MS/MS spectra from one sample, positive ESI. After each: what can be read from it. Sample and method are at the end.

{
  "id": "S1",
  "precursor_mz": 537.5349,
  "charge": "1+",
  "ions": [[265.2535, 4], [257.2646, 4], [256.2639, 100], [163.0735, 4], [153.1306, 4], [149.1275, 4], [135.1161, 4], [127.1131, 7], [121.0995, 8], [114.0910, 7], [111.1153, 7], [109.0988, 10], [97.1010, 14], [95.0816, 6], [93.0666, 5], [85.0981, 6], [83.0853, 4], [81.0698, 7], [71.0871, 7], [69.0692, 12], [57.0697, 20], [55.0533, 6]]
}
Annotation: Composition C34H69N2O2+; not identified further. Estimated probability 0.90. tR 27.4 min.
Assigned peaks: 265.2535 C18H33O+; 256.2639 C16H34NO+; 135.1161 C10H15+; 127.1131 C8H15O+; 121.0995 C9H13+; 114.0910 C6H12NO+; 111.1153 C8H15+; 97.1010 C7H13+; 93.0666 C2H9N2O2+; 83.0853 C6H11+; 81.0698 C6H9+; 71.0871 C5H11+; 69.0692 C5H9+; 57.0697 C4H9+; 55.0533 C4H7+

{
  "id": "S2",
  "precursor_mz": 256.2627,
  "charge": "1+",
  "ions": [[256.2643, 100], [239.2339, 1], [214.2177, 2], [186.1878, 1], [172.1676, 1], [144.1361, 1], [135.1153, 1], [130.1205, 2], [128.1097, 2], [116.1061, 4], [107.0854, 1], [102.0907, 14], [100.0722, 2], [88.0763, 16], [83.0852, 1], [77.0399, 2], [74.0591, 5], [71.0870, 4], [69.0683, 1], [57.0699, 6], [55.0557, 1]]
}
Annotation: Composition C16H34NO+; not identified further. Class: Fatty Acyls. Estimated probability 1.00. May be an in-source fragment of S1. tR 27.4 min.
Assigned peaks: 256.2643 C16H34NO+ (precursor); 214.2177 C13H28NO+ (C3H6 lost); 116.1061 C6H14NO+; 107.0854 C8H11+; 102.0907 C5H12NO+; 88.0763 C4H10NO+; 83.0852 C6H11+; 74.0591 C3H8NO+; 71.0870 C5H11+; 69.0683 C5H9+; 57.0699 C4H9+; 55.0557 C4H7+

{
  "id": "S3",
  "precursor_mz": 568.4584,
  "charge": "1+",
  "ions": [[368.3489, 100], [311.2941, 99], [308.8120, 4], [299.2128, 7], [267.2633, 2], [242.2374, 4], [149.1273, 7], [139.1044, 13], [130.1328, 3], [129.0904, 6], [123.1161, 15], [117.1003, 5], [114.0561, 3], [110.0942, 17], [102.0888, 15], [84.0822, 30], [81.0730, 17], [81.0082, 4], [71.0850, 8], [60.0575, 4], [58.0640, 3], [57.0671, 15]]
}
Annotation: Ion C33H62NO6+, likely [M+H]+ of C33H61NO6; structure open. Estimated probability 0.93. tR 27.7 min.
Candidates for C33H61NO6 [M+H]+, with the chance of each: CCCCCCCCCCCCCCCCCC(=O)OCCN1C(C)(C)CC(OC(=O)CCC(=O)O)CC1(C)C (in silico): 0.22; other: 0.78
Assigned peaks: 368.3489 C23H46NO2+; 311.2941 C20H39O2+; 129.0904 C7H13O2+; 123.1161 C9H15+; 84.0822 C5H10N+; 71.0850 C5H11+

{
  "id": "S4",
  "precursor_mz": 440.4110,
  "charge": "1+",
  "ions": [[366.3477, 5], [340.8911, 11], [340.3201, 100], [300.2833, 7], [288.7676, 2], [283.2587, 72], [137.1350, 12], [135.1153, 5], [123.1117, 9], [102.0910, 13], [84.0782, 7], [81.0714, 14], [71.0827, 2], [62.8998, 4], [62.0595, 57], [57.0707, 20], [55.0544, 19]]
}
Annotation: Ion C27H54NO3+, likely [M+H]+ of C27H53NO3; structure open. Estimated probability 0.95. tR 27.7 min.
Candidates for C27H53NO3 [M+H]+, with the chance of each: CCCCCCCCCCCCCCCC(=O)OCCN1C(C)(C)CC(O)CC1(C)C (in silico): 0.20; other: 0.80
Assigned peaks: 340.3201 C21H42NO2+; 135.1153 C10H15+; 102.0910 C5H12NO+; 81.0714 C6H9+; 62.0595 C2H8NO+; 57.0707 C4H9+; 55.0544 C4H7+

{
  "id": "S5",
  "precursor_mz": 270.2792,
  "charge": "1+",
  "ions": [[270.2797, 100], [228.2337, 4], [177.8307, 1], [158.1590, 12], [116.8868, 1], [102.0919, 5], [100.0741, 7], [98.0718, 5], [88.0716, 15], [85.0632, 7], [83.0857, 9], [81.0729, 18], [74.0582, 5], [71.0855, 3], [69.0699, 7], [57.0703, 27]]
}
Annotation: Ion C17H36NO+, likely [M+H]+ of C17H35NO; structure open. Estimated probability 0.98. tR 28.0 min.
Candidates for C17H35NO [M+H]+, with the chance of each: Heptadecanamide, CCCCCCCCCCCCCCCCC(N)=O: 0.35; other: 0.65
Assigned peaks: 270.2797 C17H36NO+ (precursor); 228.2337 C14H30NO+ (C3H6 lost); 102.0919 C5H12NO+; 100.0741 C5H10NO+; 85.0632 C5H9O+; 83.0857 C6H11+; 74.0582 C3H8NO+; 71.0855 C5H11+; 69.0699 C5H9+; 57.0703 C4H9+

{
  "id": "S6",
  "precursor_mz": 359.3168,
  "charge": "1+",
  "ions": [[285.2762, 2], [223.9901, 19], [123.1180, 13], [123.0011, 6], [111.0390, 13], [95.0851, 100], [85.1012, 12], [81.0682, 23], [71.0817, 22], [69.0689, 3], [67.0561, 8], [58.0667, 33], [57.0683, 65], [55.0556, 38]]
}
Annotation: Lipid MG 18:0 (C21H42O4, [M+H]+); chains and positions are not fixed. Estimated probability 0.91. tR 28.0 min.
Assigned peaks: 123.1180 C9H15+; 95.0851 C7H11+; 85.1012 C6H13+; 81.0682 C6H9+; 67.0561 C5H7+; 57.0683 C4H9+; 55.0556 C4H7+

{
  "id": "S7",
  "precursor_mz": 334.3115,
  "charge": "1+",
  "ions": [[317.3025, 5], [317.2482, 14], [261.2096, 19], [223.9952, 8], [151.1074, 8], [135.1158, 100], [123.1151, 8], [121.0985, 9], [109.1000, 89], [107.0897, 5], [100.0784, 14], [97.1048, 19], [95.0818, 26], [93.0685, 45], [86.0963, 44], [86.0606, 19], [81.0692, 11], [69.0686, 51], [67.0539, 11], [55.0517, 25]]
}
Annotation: Composition C22H40NO+; not identified further. Estimated probability 0.97. tR 28.1 min.
Assigned peaks: 135.1158 C10H15+; 123.1151 C9H15+; 109.1000 C8H13+; 93.0685 C7H9+; 86.0963 C5H12N+; 86.0606 C4H8NO+; 81.0692 C6H9+; 69.0686 C5H9+; 67.0539 C5H7+

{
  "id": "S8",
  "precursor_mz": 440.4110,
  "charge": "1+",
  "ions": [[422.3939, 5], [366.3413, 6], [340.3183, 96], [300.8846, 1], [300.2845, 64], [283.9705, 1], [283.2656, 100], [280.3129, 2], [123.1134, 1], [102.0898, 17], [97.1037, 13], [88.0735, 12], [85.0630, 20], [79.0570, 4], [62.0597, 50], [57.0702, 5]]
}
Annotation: Ion C27H54NO3+, likely [M+H]+ of C27H53NO3; structure open. Estimated probability 0.96. tR 28.1 min.
Candidates for C27H53NO3 [M+H]+, with the chance of each: CCCCCCCCCCCCCCCC(=O)OCCN1C(C)(C)CC(O)CC1(C)C (in silico): 0.20; other: 0.80
Assigned peaks: 366.3413 C23H44NO2+ (C4H10O lost); 340.3183 C21H42NO2+; 283.2656 C18H35O2+; 102.0898 C5H12NO+; 85.0630 C5H9O+; 62.0597 C2H8NO+; 57.0702 C4H9+

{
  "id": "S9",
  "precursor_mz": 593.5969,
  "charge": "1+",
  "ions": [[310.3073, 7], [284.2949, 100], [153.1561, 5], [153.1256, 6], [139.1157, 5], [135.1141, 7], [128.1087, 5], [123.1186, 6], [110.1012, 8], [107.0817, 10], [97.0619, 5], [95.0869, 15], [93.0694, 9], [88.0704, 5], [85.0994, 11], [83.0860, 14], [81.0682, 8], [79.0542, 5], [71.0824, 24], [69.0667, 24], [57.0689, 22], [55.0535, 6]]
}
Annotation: Composition C38H77N2O2+; not identified further. Estimated probability 0.97. tR 28.1 min.
Assigned peaks: 310.3073 C20H40NO+; 284.2949 C18H38NO+; 153.1256 C10H17O+; 135.1141 C5H15N2O2+; 128.1087 C7H14NO+; 123.1186 C9H15+; 107.0817 C3H11N2O2+; 95.0869 C7H11+; 93.0694 C7H9+; 85.0994 C6H13+; 83.0860 C6H11+; 81.0682 C6H9+; 79.0542 C6H7+; 57.0689 C4H9+; 55.0535 C4H7+

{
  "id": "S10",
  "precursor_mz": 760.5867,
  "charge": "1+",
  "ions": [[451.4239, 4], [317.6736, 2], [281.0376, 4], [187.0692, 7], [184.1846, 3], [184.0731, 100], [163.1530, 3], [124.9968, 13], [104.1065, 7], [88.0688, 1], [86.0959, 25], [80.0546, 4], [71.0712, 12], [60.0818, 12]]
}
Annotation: Fragments are those of a phosphatidylcholine. Mass fits PC 34:1, C42H82NO8P, as [M+H]+. tR 28.2 min.
Assigned peaks: 184.0731 C5H15NO4P+; 104.1065 C5H14NO+; 86.0959 C5H12N+; 60.0818 C3H10N+

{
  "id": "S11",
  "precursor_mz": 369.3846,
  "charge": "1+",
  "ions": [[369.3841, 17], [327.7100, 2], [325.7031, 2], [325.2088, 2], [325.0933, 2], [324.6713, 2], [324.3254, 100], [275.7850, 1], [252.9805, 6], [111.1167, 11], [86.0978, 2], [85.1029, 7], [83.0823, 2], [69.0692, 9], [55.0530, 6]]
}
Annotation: Ion C23H49N2O+, likely [M+H]+ of C23H48N2O; structure open. Estimated probability 0.96. tR 28.2 min.
Candidates for C23H48N2O [M+H]+, with the chance of each: Stearamidopropyl dimethylamine, CCCCCCCCCCCCCCCCCC(=O)NCCCN(C)C: 0.46; N-[3-(dimethylamino)propyl]-16-methylheptadecanamide, CC(C)CCCCCCCCCCCCCCC(=O)NCCCN(C)C: 0.07; other: 0.47
Assigned peaks: 369.3841 C23H49N2O+ (precursor); 324.3254 C21H42NO+ (C2H7N lost); 111.1167 C8H15+; 85.1029 C6H13+; 69.0692 C5H9+; 55.0530 C4H7+

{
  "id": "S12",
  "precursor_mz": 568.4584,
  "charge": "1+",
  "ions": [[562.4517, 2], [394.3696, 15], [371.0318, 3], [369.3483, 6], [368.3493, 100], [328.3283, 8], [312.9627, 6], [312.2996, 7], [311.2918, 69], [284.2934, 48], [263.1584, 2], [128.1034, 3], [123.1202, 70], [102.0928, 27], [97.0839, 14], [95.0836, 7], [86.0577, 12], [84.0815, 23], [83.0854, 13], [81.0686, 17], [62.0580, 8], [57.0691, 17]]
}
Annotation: Ion C33H62NO6+, likely [M+H]+ of C33H61NO6; structure open. Class: Fatty Acyls. Estimated probability 0.93. tR 28.5 min.
Candidates for C33H61NO6 [M+H]+, with the chance of each: CCCCCCCCCCCCCCCCCC(=O)OCCN1C(C)(C)CC(OC(=O)CCC(=O)O)CC1(C)C (in silico): 0.22; other: 0.78
Assigned peaks: 394.3696 C25H48NO2+; 368.3493 C23H46NO2+; 311.2918 C20H39O2+; 284.2934 C18H38NO+; 102.0928 C5H12NO+; 84.0815 C5H10N+; 83.0854 C6H11+; 81.0686 C6H9+; 57.0691 C4H9+

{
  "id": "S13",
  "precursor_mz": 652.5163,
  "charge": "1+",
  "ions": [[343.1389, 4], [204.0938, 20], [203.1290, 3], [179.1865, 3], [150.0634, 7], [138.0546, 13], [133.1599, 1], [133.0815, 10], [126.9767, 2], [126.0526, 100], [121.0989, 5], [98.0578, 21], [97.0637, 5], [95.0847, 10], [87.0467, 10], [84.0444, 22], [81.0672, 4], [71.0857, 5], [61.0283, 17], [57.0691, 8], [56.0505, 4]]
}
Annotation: Unknown. tR 28.6 min.

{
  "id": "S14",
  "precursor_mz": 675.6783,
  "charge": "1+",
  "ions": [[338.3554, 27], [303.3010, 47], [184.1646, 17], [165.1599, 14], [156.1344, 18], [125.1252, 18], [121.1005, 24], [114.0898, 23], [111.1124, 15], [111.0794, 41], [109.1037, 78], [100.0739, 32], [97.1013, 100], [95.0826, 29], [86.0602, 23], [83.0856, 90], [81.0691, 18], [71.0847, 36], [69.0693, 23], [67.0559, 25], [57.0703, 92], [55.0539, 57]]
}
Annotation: Composition C44H87N2O2+; not identified further. Estimated probability 1.00. tR 29.1 min.
Assigned peaks: 303.3010 C17H39N2O2+; 121.1005 C9H13+; 114.0898 C6H12NO+; 111.0794 C7H11O+; 100.0739 C5H10NO+; 97.1013 C7H13+; 86.0602 C4H8NO+; 83.0856 C6H11+; 81.0691 C6H9+; 71.0847 C5H11+; 69.0693 C5H9+; 67.0559 C5H7+; 57.0703 C4H9+; 55.0539 C4H7+

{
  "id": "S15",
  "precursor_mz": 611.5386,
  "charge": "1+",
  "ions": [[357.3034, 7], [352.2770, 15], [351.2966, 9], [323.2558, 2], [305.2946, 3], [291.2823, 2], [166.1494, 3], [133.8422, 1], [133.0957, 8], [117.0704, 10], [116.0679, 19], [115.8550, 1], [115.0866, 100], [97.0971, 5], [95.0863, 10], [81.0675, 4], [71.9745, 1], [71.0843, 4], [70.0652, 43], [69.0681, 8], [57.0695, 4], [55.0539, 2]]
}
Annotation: Ion C36H71N2O5+, likely [M+H]+ of C36H70N2O5; structure open. Class: Carboxylic acids and derivatives. Estimated probability 0.93. tR 29.2 min.
Candidates for C36H70N2O5 [M+H]+, with the chance of each: CCCCCCCCCCCCCCCC(=O)OC(CCCCCCC)CCCCCCC(=O)NC(CCCN)C(=O)O: 0.09; CCCCCCCCCCCCCCCC(=O)OC(CCCCCCCCCCCC)CC(=O)NC(CCCN)C(=O)O (in silico): 0.06; other: 0.85
Assigned peaks: 357.3034 C21H41O4+; 133.0957 C5H13N2O2+; 117.0704 C9H9+; 115.0866 C5H11N2O+; 95.0863 C7H11+; 71.0843 C5H11+; 70.0652 C4H8N+; 69.0681 C5H9+; 57.0695 C4H9+

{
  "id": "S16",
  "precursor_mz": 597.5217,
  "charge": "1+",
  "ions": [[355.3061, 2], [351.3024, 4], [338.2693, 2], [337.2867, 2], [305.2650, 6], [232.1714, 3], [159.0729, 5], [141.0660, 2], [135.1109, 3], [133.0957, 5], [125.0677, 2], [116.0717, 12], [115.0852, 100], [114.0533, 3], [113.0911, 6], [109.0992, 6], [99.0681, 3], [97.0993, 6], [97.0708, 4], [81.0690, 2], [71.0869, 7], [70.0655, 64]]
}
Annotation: Ion C35H69N2O5+, likely [M+H]+ of C35H68N2O5; structure open. Estimated probability 0.95. tR 29.3 min.
Candidates for C35H68N2O5 [M+H]+, with the chance of each: CCCCCCCCCCCCCCCC(=O)OC(CCCCCCCCCCC)CC(=O)NC(CCCN)C(=O)O (in silico): 0.17; CCCCCCCCCCCCCCCC(=O)OC(CCCCCC)CCCCCCC(=O)NC(CCCN)C(=O)O: 0.13; other: 0.70
Assigned peaks: 351.3024 C21H39N2O2+; 133.0957 C5H13N2O2+; 116.0717 C5H10NO2+; 115.0852 C5H11N2O+; 71.0869 C5H11+; 70.0655 C4H8N+

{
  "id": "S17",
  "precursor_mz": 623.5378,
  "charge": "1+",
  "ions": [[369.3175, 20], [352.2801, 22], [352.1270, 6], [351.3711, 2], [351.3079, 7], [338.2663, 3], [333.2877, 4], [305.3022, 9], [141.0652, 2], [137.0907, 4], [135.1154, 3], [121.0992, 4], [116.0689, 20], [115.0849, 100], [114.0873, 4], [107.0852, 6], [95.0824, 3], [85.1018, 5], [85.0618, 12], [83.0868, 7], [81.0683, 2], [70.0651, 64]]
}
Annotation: Ion C37H71N2O5+, likely [M+H]+ of C37H70N2O5; structure open. Estimated probability 0.95. tR 29.3 min.
Candidates for C37H70N2O5 [M+H]+, with the chance of each: CCCCCCC=CCCCCCCCC(=O)OC(CCCCCCCCCCCCC)CC(=O)NC(CCCN)C(=O)O (in silico): 0.12; CCCCCCC=CCCCCCCCC(=O)OC(CCCCCCCC)CCCCCCC(=O)NC(CCCN)C(=O)O: 0.10; CCCCCCC=CCCCCCCCC(=O)OC(CCCCCCC)CCCCCCCC(=O)NC(CCCN)C(=O)O (in silico): 0.03; other: 0.75
Assigned peaks: 137.0907 C4H13N2O3+; 116.0689 C5H10NO2+; 115.0849 C5H11N2O+; 107.0852 C8H11+; 85.1018 C6H13+; 83.0868 C6H11+; 70.0651 C4H8N+

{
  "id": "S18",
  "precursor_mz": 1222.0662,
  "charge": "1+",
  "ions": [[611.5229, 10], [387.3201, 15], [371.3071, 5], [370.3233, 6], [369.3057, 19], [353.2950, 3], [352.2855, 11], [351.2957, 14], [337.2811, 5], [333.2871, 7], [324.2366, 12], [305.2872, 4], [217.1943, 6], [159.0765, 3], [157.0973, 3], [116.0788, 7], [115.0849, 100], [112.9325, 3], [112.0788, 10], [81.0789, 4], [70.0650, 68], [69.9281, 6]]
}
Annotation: Ion C72H141N4O10+, likely [2M+H]+ of C36H70N2O5; structure open. Another ion of the same compound would help confirm this. Estimated probability 0.93. tR 29.4 min.
Assigned peaks: 387.3201 C21H43N2O4+; 371.3071 C24H39N2O+; 370.3233 C24H40N3+; 369.3057 C23H37N4+; 352.2855 C21H38NO3+; 351.2957 C16H39N4O4+; 337.2811 C15H37N4O4+; 324.2366 C15H34NO6+; 217.1943 C16H25+; 115.0849 C5H11N2O+; 70.0650 C4H8N+

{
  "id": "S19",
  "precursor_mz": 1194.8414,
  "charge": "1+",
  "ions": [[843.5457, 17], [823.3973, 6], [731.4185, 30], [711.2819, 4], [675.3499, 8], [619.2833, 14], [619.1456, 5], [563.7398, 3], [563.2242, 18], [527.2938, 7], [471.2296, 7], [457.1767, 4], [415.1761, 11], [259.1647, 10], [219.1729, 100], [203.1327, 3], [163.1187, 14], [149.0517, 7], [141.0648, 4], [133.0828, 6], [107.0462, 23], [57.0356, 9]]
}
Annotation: No confident match or formula. tR 30.0 min.

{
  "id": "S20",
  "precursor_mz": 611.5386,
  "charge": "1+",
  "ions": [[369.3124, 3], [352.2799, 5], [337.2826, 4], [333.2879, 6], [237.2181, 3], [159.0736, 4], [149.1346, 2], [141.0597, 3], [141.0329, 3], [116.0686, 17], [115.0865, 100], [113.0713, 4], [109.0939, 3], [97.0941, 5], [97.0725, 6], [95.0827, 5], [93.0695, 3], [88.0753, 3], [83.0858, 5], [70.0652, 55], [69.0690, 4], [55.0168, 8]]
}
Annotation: Ion C36H71N2O5+, likely [M+H]+ of C36H70N2O5; structure open. Estimated probability 0.95. tR 30.2 min.
Candidates for C36H70N2O5 [M+H]+, with the chance of each: CCCCCCCCCCCCCCCC(=O)OC(CCCCCCC)CCCCCCC(=O)NC(CCCN)C(=O)O: 0.09; CCCCCCCCCCCCCCCC(=O)OC(CCCCCCCCCCCC)CC(=O)NC(CCCN)C(=O)O (in silico): 0.06; other: 0.85
Assigned peaks: 115.0865 C5H11N2O+; 83.0858 C6H11+; 70.0652 C4H8N+; 69.0690 C5H9+; 55.0168 C3H3O+

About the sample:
Sample origin: Streptomyces sp.
Instrument: 6530A Q-TOF LC/MS
Latitude and longitude as deposited: 26.59 N, 102.03 W
Strain: CC228A
Title: Mexican Actinobacterial Isolates
Accession: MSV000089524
